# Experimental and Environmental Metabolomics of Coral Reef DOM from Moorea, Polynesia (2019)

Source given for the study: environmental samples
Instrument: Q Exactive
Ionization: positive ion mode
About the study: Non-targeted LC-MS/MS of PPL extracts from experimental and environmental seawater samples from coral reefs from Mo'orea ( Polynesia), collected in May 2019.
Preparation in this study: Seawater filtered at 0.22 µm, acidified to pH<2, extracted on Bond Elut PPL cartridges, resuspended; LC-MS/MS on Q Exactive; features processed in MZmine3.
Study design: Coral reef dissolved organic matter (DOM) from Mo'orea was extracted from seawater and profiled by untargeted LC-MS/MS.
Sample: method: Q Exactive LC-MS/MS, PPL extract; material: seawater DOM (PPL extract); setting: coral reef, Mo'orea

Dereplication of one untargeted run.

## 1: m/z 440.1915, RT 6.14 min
VS above 50% of base peak: 345.134 [C19H21O6+ (C2H9NO3 lost)],373.129 [C20H21O7+ (CH9NO2 lost)],391.138 [C20H23O8+ (CH7NO lost)],405.154 [C21H25O8+ (H2O + NH3 lost)],423.162
S 15-50%: 285.112,299.128 [C18H19O4+],327.123 [C19H19O5+],359.149 [C20H23O6+ (CH7NO3 lost)],363.145 [C19H23O7+ (C2H7NO2 lost)],377.160 [C20H25O7+ (CH5NO2 lost)],387.143 [C21H23O7+ (2 H2O + NH3 lost)],387.182,405.195
ID: Likely formula C21H26O9 ([M+NH4]+, ion C21H30NO9+). Confidence 0.98.

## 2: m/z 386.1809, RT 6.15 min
VS above 50% of base peak: 291.123 [C16H19O5+ (C2H9NO3 lost)],319.118 [C17H19O6+ (CH9NO2 lost)],323.149 [C17H23O6+ (CH5NO2 lost)],337.129 [C17H21O7+ (CH7NO lost)],351.144 [C18H23O7+ (H2O + NH3 lost)],369.155 [C18H25O8+ (NH3 lost)]
S 15-50%: 231.102,245.118 [C15H17O3+],273.112 [C16H17O4+],277.107 [C15H17O5+],305.139 [C17H21O5+ (CH7NO3 lost)],309.134 [C16H21O6+ (C2H7NO2 lost)],333.133 [C18H21O6+ (2 H2O + NH3 lost)],351.181
ID: Likely formula C18H24O8 ([M+NH4]+, ion C18H28NO8+). Confidence 0.99.

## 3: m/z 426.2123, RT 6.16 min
VS above 50% of base peak: 96.081,99.044 [C5H7O2+],313.144 [C19H21O4+],331.154 [C19H23O5+ (C2H9NO3 lost)],345.170 [C20H25O5+ (CH7NO3 lost)],373.165 [C21H25O6+ (2 H2O + NH3 lost)],391.137,391.176 [C21H27O7+ (H2O + NH3 lost)],408.233,409.149
S 15-50%: 331.117 [C18H19O6+ (C3H13NO2 lost)],359.150 [C20H23O6+ (CH9NO2 lost)],363.144 [C19H23O7+ (C2H9NO lost)],409.188
ID: Ion formula C21H32NO8+; adduct and structure open. Confidence 1.00.

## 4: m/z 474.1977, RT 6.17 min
VS above 50% of base peak: 259.097 [C15H15O4+],273.112,301.107,319.118,329.102 [C18H17O6+],333.133 [C18H21O6+],347.113 [C18H19O7+],361.128 [C19H21O7+],379.139 [C19H23O8+ (C2H9NO3 lost)],389.123 [C20H21O8+ (CH11NO3 lost)],407.133 [C20H23O9+ (CH9NO2 lost)],425.141,439.154
S 15-50%: 393.155 [C20H25O8+ (CH7NO3 lost)]
ID: Likely formula C21H28O11 ([M+NH4]+, ion C21H32NO11+). Confidence 0.91.

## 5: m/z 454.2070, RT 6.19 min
VS above 50% of base peak: 341.139 [C20H21O5+],359.150 [C20H23O6+ (C2H9NO3 lost)],373.165 [C21H25O6+ (CH7NO3 lost)],387.145 [C21H23O7+ (CH9NO2 lost)],401.160 [C22H25O7+ (2 H2O + NH3 lost)],405.156,419.171 [C22H27O8+ (H2O + NH3 lost)],437.187
S 15-50%: 299.128,313.144 [C19H21O4+],327.123 [C19H19O5+],345.134 [C19H21O6+],369.134 [C21H21O6+ (CH11NO3 lost)],391.176 [C21H27O7+ (CH5NO2 lost)]
ID: Likely formula C22H28O9 ([M+NH4]+, ion C22H32NO9+). Confidence 0.99.

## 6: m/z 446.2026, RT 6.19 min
VS above 50% of base peak: 273.112,291.123,301.107 [C17H17O5+],319.118 [C17H19O6+],333.133 [C18H21O6+],351.144 [C18H23O7+ (C2H9NO3 lost)],361.128 [C19H21O7+ (CH11NO3 lost)],379.139 [C19H23O8+ (CH9NO2 lost)],393.153,397.152,411.167
S 15-50%: 259.097,337.128 [C17H21O7+],347.113 [C18H19O7+ (C2H13NO3 lost)]
ID: Likely formula C20H28O10 ([M+NH4]+, ion C20H32NO10+). Confidence 0.98.

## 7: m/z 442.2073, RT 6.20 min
VS above 50% of base peak: 329.138 [C19H21O5+],347.112 [C18H19O7+ (C3H13NO2 lost)],347.149 [C19H23O6+ (C2H9NO3 lost)],361.165 [C20H25O6+ (CH7NO3 lost)],375.144 [C20H23O7+ (CH9NO2 lost)],389.159 [C21H25O7+ (2 H2O + NH3 lost)],393.155 [C20H25O8+ (CH7NO lost)],407.170 [C21H27O8+ (H2O + NH3 lost)]
S 15-50%: 269.117,287.128,301.144 [C18H21O4+],315.123 [C18H19O5+],357.133 [C20H21O6+ (CH11NO3 lost)],425.190
ID: Likely formula C21H28O9 ([M+NH4]+, ion C21H32NO9+). Confidence 0.99.

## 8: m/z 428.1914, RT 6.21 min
VS above 50% of base peak: 273.113,287.129 [C17H19O4+],315.124 [C18H19O5+],333.135,347.150 [C19H23O6+ (CH7NO3 lost)],361.129 [C19H21O7+ (CH9NO2 lost)],365.161,379.141,393.155 [C20H25O8+ (H2O + NH3 lost)],411.164 [C20H27O9+ (NH3 lost)]
S 15-50%: 301.108 [C17H17O5+],351.145,375.145 [C20H23O7+ (2 H2O + NH3 lost)],393.194
ID: Likely formula C20H26O9 ([M+NH4]+, ion C20H30NO9+). Confidence 0.96.

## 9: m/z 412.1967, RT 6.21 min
VS above 50% of base peak: 331.154 [C19H23O5+ (CH7NO3 lost)],377.160 [C20H25O7+ (H2O + NH3 lost)],395.171 [C20H27O8+ (NH3 lost)]
S 15-50%: 257.117,271.133 [C17H19O3+],289.144 [C17H21O4+],299.128 [C18H19O4+],313.143 [C19H21O4+ (CH9NO4 lost)],317.139 [C18H21O5+ (C2H9NO3 lost)],335.149 [C18H23O6+ (C2H7NO2 lost)],345.134 [C19H21O6+ (CH9NO2 lost)],349.165 [C19H25O6+ (CH5NO2 lost)],359.149 [C20H23O6+ (2 H2O + NH3 lost)],363.145 [C19H23O7+ (CH7NO lost)]
ID: Likely formula C20H26O8 ([M+NH4]+, ion C20H30NO8+). Confidence 0.98.

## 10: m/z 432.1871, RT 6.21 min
VS above 50% of base peak: 231.102 [C14H15O3+],259.097,277.107,287.092 [C16H15O5+],291.123 [C16H19O5+],305.102 [C16H17O6+],319.118 [C17H19O6+],323.113 [C16H19O7+],337.128 [C17H21O7+ (C2H9NO3 lost)],351.144 [C18H23O7+ (CH7NO3 lost)],365.123 [C18H21O8+ (CH9NO2 lost)],383.134 [C18H23O9+ (CH7NO lost)],397.149 [C19H25O9+ (H2O + NH3 lost)]
S 15-50%: 355.139 [C17H23O8+ (C2H7NO2 lost)]
ID: Likely formula C19H26O10 ([M+NH4]+, ion C19H30NO10+). Confidence 0.94.

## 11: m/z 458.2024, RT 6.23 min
VS above 50% of base peak: 285.112,303.123,331.118 [C18H19O6+],345.134 [C19H21O6+],363.145 [C19H23O7+ (C2H9NO3 lost)],391.139 [C20H23O8+ (CH9NO2 lost)],405.154 [C21H25O8+ (2 H2O + NH3 lost)],409.151,423.165 [C21H27O9+ (H2O + NH3 lost)]
S 15-50%: 313.107 [C18H17O5+],317.139 [C18H21O5+],349.128 [C18H21O7+],373.128 [C20H21O7+ (CH11NO3 lost)],377.160 [C20H25O7+ (CH7NO3 lost)]
ID: Likely formula C21H28O10 ([M+NH4]+, ion C21H32NO10+). Confidence 0.98.

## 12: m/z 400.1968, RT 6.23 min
VS above 50% of base peak: 287.128 [C17H19O4+],305.139 [C17H21O5+ (C2H9NO3 lost)],319.154 [C18H23O5+ (CH7NO3 lost)],333.134 [C18H21O6+ (CH9NO2 lost)],347.149 [C19H23O6+ (2 H2O + NH3 lost)],351.144 [C18H23O7+ (CH7NO lost)],365.160 [C19H25O7+ (H2O + NH3 lost)],383.171 [C19H27O8+ (NH3 lost)]
S 15-50%: 245.118,259.133 [C16H19O3+],273.112 [C16H17O4+],291.123 [C16H19O5+],337.165 [C18H25O6+ (CH5NO2 lost)],347.186
ID: Ion formula C19H30NO8+; adduct and structure open. Confidence 1.00.

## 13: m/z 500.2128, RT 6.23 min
VS above 50% of base peak: 114.091,242.175 [C13H24NO3+],405.157,433.150 [C22H25O9+ (CH9NO2 lost)]
S 15-50%: 210.149 [C12H20NO2+],285.112,299.128,327.123,345.134,359.150 [C20H23O6+],373.129 [C20H21O7+],387.144 [C21H23O7+],451.164,465.173
ID: Ion formula C23H34NO11+; adduct and structure open. Confidence 1.00.

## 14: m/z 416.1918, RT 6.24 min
VS above 50% of base peak: 243.102,261.113,275.128 [C16H19O4+],289.108 [C16H17O5+],303.123 [C17H19O5+],307.118 [C16H19O6+],321.134 [C17H21O6+ (C2H9NO3 lost)],349.129 [C18H21O7+ (CH9NO2 lost)],353.160 [C18H25O7+ (CH5NO2 lost)],367.139 [C18H23O8+ (CH7NO lost)],381.155 [C19H25O8+ (H2O + NH3 lost)]
S 15-50%: 335.150 [C18H23O6+ (CH7NO3 lost)],339.145 [C17H23O7+ (C2H7NO2 lost)],363.144 [C19H23O7+ (2 H2O + NH3 lost)]
ID: Likely formula C19H26O9 ([M+NH4]+, ion C19H30NO9+). Confidence 0.98.

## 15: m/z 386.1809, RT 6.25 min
VS above 50% of base peak: 291.123 [C16H19O5+ (C2H9NO3 lost)],319.118 [C17H19O6+ (CH9NO2 lost)],323.149 [C17H23O6+ (CH5NO2 lost)],337.129 [C17H21O7+ (CH7NO lost)],351.144 [C18H23O7+ (H2O + NH3 lost)],369.155 [C18H25O8+ (NH3 lost)]
S 15-50%: 231.102,245.118 [C15H17O3+],259.097 [C15H15O4+],273.112 [C16H17O4+],305.139 [C17H21O5+ (CH7NO3 lost)],309.134 [C16H21O6+ (C2H7NO2 lost)],333.133 [C18H21O6+ (2 H2O + NH3 lost)],351.181
ID: Likely formula C18H24O8 ([M+NH4]+, ion C18H28NO8+). Confidence 0.99.

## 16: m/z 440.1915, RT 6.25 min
VS above 50% of base peak: 345.134 [C19H21O6+ (C2H9NO3 lost)],373.129 [C20H21O7+ (CH9NO2 lost)],391.139 [C20H23O8+ (CH7NO lost)],405.154 [C21H25O8+ (H2O + NH3 lost)],423.162
S 15-50%: 285.113,299.128 [C18H19O4+],327.123 [C19H19O5+],359.149 [C20H23O6+ (CH7NO3 lost)],363.145 [C19H23O7+ (C2H7NO2 lost)],377.160 [C20H25O7+ (CH5NO2 lost)],387.143 [C21H23O7+ (2 H2O + NH3 lost)],387.182,405.194
ID: Likely formula C21H26O9 ([M+NH4]+, ion C21H30NO9+). Confidence 0.98.

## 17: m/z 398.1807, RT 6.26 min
VS above 50% of base peak: 303.123 [C17H19O5+ (C2H9NO3 lost)],335.149 [C18H23O6+ (CH5NO2 lost)],345.170,349.128 [C18H21O7+ (CH7NO lost)],363.144 [C19H23O7+ (H2O + NH3 lost)],363.181,381.154 [C19H25O8+ (NH3 lost)]
S 15-50%: 257.117 [C16H17O3+],275.128 [C16H19O4+],285.113 [C17H17O4+],317.138 [C18H21O5+ (CH7NO3 lost)],317.175,321.134 [C17H21O6+ (C2H7NO2 lost)],331.118 [C18H19O6+ (CH9NO2 lost)]
ID: Likely formula C19H24O8 ([M+NH4]+, ion C19H28NO8+). Confidence 0.98.

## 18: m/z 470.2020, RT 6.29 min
VS above 50% of base peak: 99.044 [C5H7O2+],435.160
S 15-50%: 269.118,315.123,329.139 [C19H21O5+],343.118 [C19H19O6+],357.133 [C20H21O6+],375.144 [C20H23O7+ (C2H9NO3 lost)],389.160 [C21H25O7+ (CH7NO3 lost)],403.139 [C21H23O8+ (CH9NO2 lost)],407.172,417.144,421.149 [C21H25O9+ (CH7NO lost)],453.175 [C22H29O10+ (NH3 lost)]
ID: Likely formula C22H28O10 ([M+NH4]+, ion C22H32NO10+). Confidence 0.91.

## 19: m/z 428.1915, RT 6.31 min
VS above 50% of base peak: 287.128 [C17H19O4+],315.123 [C18H19O5+],333.134 [C18H21O6+ (C2H9NO3 lost)],361.128 [C19H21O7+ (CH9NO2 lost)],379.139 [C19H23O8+ (CH7NO lost)],393.155 [C20H25O8+ (H2O + NH3 lost)]
S 15-50%: 273.112,301.107 [C17H17O5+],319.118 [C17H19O6+],347.149 [C19H23O6+ (CH7NO3 lost)],351.144 [C18H23O7+ (C2H7NO2 lost)],365.160 [C19H25O7+ (CH5NO2 lost)],375.144 [C20H23O7+ (2 H2O + NH3 lost)],411.163
ID: Likely formula C20H26O9 ([M+NH4]+, ion C20H30NO9+). Confidence 0.96.

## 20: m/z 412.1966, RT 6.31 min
VS above 50% of base peak: 317.139 [C18H21O5+ (C2H9NO3 lost)],331.154 [C19H23O5+ (CH7NO3 lost)],377.160 [C20H25O7+ (H2O + NH3 lost)],395.171 [C20H27O8+ (NH3 lost)]
S 15-50%: 257.117,271.133 [C17H19O3+],289.144 [C17H21O4+],299.128 [C18H19O4+],303.123 [C17H19O5+],335.150 [C18H23O6+ (C2H7NO2 lost)],345.134 [C19H21O6+ (CH9NO2 lost)],349.165 [C19H25O6+ (CH5NO2 lost)],359.149 [C20H23O6+ (2 H2O + NH3 lost)],363.145 [C19H23O7+ (CH7NO lost)]
ID: Likely formula C20H26O8 ([M+NH4]+, ion C20H30NO8+). Confidence 0.98.

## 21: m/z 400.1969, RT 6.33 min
VS above 50% of base peak: 287.128 [C17H19O4+],305.138 [C17H21O5+ (C2H9NO3 lost)],319.154 [C18H23O5+ (CH7NO3 lost)],333.133 [C18H21O6+ (CH9NO2 lost)],347.148 [C19H23O6+ (2 H2O + NH3 lost)],351.144 [C18H23O7+ (CH7NO lost)],365.159 [C19H25O7+ (H2O + NH3 lost)],383.170 [C19H27O8+ (NH3 lost)]
S 15-50%: 245.117,259.133 [C16H19O3+],273.112 [C16H17O4+],291.122 [C16H19O5+],337.164 [C18H25O6+ (CH5NO2 lost)],347.186
ID: Likely formula C19H26O8 ([M+NH4]+, ion C19H30NO8+). Confidence 0.99.

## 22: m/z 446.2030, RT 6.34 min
VS above 50% of base peak: 210.149 [C12H20NO2+],259.097,273.112,291.123,301.107 [C17H17O5+],319.118 [C17H19O6+],333.133 [C18H21O6+],337.129 [C17H21O7+],347.112 [C18H19O7+ (C2H13NO3 lost)],351.144 [C18H23O7+ (C2H9NO3 lost)],361.128 [C19H21O7+ (CH11NO3 lost)],379.139 [C19H23O8+ (CH9NO2 lost)],397.152,411.166 [C20H27O9+ (H2O + NH3 lost)]
ID: Ion formula C20H32NO10+; adduct and structure open. Confidence 0.99.

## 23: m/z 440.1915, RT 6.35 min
VS above 50% of base peak: 299.128 [C18H19O4+],327.123 [C19H19O5+],345.134 [C19H21O6+ (C2H9NO3 lost)],359.151,373.128 [C20H21O7+ (CH9NO2 lost)],377.160 [C20H25O7+ (CH5NO2 lost)],387.182,391.139 [C20H23O8+ (CH7NO lost)],405.154 [C21H25O8+ (H2O + NH3 lost)],405.193,423.161
S 15-50%: 285.113,327.160 [C20H23O4+],387.143
ID: Likely formula C21H26O9 ([M+NH4]+, ion C21H30NO9+). Confidence 0.98.

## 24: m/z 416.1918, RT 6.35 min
VS above 50% of base peak: 243.102,261.113,275.128 [C16H19O4+],289.108 [C16H17O5+],303.123 [C17H19O5+],307.118 [C16H19O6+],321.134 [C17H21O6+ (C2H9NO3 lost)],335.149 [C18H23O6+ (CH7NO3 lost)],349.128 [C18H21O7+ (CH9NO2 lost)],367.139 [C18H23O8+ (CH7NO lost)],381.155 [C19H25O8+ (H2O + NH3 lost)]
S 15-50%: 271.097 [C16H15O4+],339.144 [C17H23O7+ (C2H7NO2 lost)],353.160 [C18H25O7+ (CH5NO2 lost)]
ID: Likely formula C19H26O9 ([M+NH4]+, ion C19H30NO9+). Confidence 0.99.

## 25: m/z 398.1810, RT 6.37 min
VS above 50% of base peak: 303.123 [C17H19O5+ (C2H9NO3 lost)],317.139 [C18H21O5+ (CH7NO3 lost)],335.149 [C18H23O6+ (CH5NO2 lost)],345.170,349.128 [C18H21O7+ (CH7NO lost)],363.144 [C19H23O7+ (H2O + NH3 lost)],363.181,381.155 [C19H25O8+ (NH3 lost)]
S 15-50%: 257.117 [C16H17O3+],275.128 [C16H19O4+],285.112 [C17H17O4+],321.134 [C17H21O6+ (C2H7NO2 lost)],331.118 [C18H19O6+ (CH9NO2 lost)],381.193
ID: Likely formula C19H24O8 ([M+NH4]+, ion C19H28NO8+). Confidence 0.98.

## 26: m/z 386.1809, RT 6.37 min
VS above 50% of base peak: 231.102,273.113 [C16H17O4+],291.123 [C16H19O5+ (C2H9NO3 lost)],305.139 [C17H21O5+ (CH7NO3 lost)],319.118 [C17H19O6+ (CH9NO2 lost)],323.149 [C17H23O6+ (CH5NO2 lost)],337.129 [C17H21O7+ (CH7NO lost)],351.144 [C18H23O7+ (H2O + NH3 lost)],369.155 [C18H25O8+ (NH3 lost)]
S 15-50%: 245.118 [C15H17O3+],263.128 [C15H19O4+],309.134 [C16H21O6+ (C2H7NO2 lost)],333.133 [C18H21O6+ (2 H2O + NH3 lost)],351.181
ID: Likely formula C18H24O8 ([M+NH4]+, ion C18H28NO8+). Confidence 0.99.

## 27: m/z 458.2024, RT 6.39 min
VS above 50% of base peak: 285.112,303.123,313.107 [C18H17O5+],317.139 [C18H21O5+],331.118 [C18H19O6+],345.133 [C19H21O6+],349.128 [C18H21O7+],363.144 [C19H23O7+ (C2H9NO3 lost)],377.160 [C20H25O7+ (CH7NO3 lost)],391.139 [C20H23O8+ (CH9NO2 lost)],405.153,409.150 [C20H25O9+ (CH7NO lost)],423.163
S 15-50%: 257.117
ID: Likely formula C21H28O10 ([M+NH4]+, ion C21H32NO10+). Confidence 0.98.

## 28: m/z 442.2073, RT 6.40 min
VS above 50% of base peak: 269.117,287.128,301.144 [C18H21O4+],315.123 [C18H19O5+],329.139 [C19H21O5+],347.150 [C19H23O6+ (C2H9NO3 lost)],361.165 [C20H25O6+ (CH7NO3 lost)],375.144 [C20H23O7+ (CH9NO2 lost)],389.159 [C21H25O7+ (2 H2O + NH3 lost)],393.155 [C20H25O8+ (CH7NO lost)],407.171 [C21H27O8+ (H2O + NH3 lost)]
S 15-50%: 347.112 [C18H19O7+ (C3H13NO2 lost)],357.133 [C20H21O6+ (CH11NO3 lost)],425.189
ID: Ion formula C21H32NO9+; adduct and structure open. Confidence 1.00.

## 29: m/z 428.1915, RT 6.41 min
VS above 50% of base peak: 273.112,287.128 [C17H19O4+],301.107 [C17H17O5+],315.123 [C18H19O5+],319.118 [C17H19O6+],333.133 [C18H21O6+ (C2H9NO3 lost)],347.149 [C19H23O6+ (CH7NO3 lost)],351.144 [C18H23O7+ (C2H7NO2 lost)],361.128 [C19H21O7+ (CH9NO2 lost)],365.160 [C19H25O7+ (CH5NO2 lost)],379.139 [C19H23O8+ (CH7NO lost)],393.154 [C20H25O8+ (H2O + NH3 lost)],393.193,411.163
ID: Likely formula C20H26O9 ([M+NH4]+, ion C20H30NO9+). Confidence 0.95.

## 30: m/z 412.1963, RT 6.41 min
VS above 50% of base peak: 317.139 [C18H21O5+ (C2H9NO3 lost)],377.160 [C20H25O7+ (H2O + NH3 lost)],395.170 [C20H27O8+ (NH3 lost)]
S 15-50%: 257.117,271.133 [C17H19O3+],289.144 [C17H21O4+],299.128 [C18H19O4+],313.144 [C19H21O4+ (CH9NO4 lost)],331.154 [C19H23O5+ (CH7NO3 lost)],335.149 [C18H23O6+ (C2H7NO2 lost)],345.134 [C19H21O6+ (CH9NO2 lost)],349.165 [C19H25O6+ (CH5NO2 lost)],359.149 [C20H23O6+ (2 H2O + NH3 lost)],363.144 [C19H23O7+ (CH7NO lost)]
ID: Likely formula C20H26O8 ([M+NH4]+, ion C20H30NO8+). Confidence 0.96.

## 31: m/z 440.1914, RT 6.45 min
VS above 50% of base peak: 114.091,327.123 [C19H19O5+],345.133 [C19H21O6+ (C2H9NO3 lost)],359.149 [C20H23O6+ (CH7NO3 lost)],373.128 [C20H21O7+ (CH9NO2 lost)],377.160 [C20H25O7+ (CH5NO2 lost)],387.181,391.139 [C20H23O8+ (CH7NO lost)],405.154 [C21H25O8+ (H2O + NH3 lost)],405.193,423.160
S 15-50%: 285.112,299.128 [C18H19O4+],363.144 [C19H23O7+ (C2H7NO2 lost)]
ID: Ion formula C21H30NO9+; adduct and structure open. Confidence 0.99.

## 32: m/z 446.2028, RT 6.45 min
VS above 50% of base peak: 259.097,273.112,291.123,301.107 [C17H17O5+],319.118 [C17H19O6+],333.134 [C18H21O6+],337.129 [C17H21O7+],351.144 [C18H23O7+ (C2H9NO3 lost)],361.128 [C19H21O7+ (CH11NO3 lost)],379.139 [C19H23O8+ (CH9NO2 lost)],397.151,411.166 [C20H27O9+ (H2O + NH3 lost)]
S 15-50%: 231.102 [C14H15O3+],393.152
ID: Likely formula C20H28O10 ([M+NH4]+, ion C20H32NO10+). Confidence 0.98.

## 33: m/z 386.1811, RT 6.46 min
VS above 50% of base peak: 231.102,245.117 [C15H17O3+],263.128 [C15H19O4+],273.112 [C16H17O4+],291.123 [C16H19O5+ (C2H9NO3 lost)],305.139 [C17H21O5+ (CH7NO3 lost)],319.118 [C17H19O6+ (CH9NO2 lost)],323.149 [C17H23O6+ (CH5NO2 lost)],337.128 [C17H21O7+ (CH7NO lost)],351.144 [C18H23O7+ (H2O + NH3 lost)],351.181,369.154 [C18H25O8+ (NH3 lost)]
S 15-50%: 259.097 [C15H15O4+],319.154
ID: Likely formula C18H24O8 ([M+NH4]+, ion C18H28NO8+). Confidence 0.99.
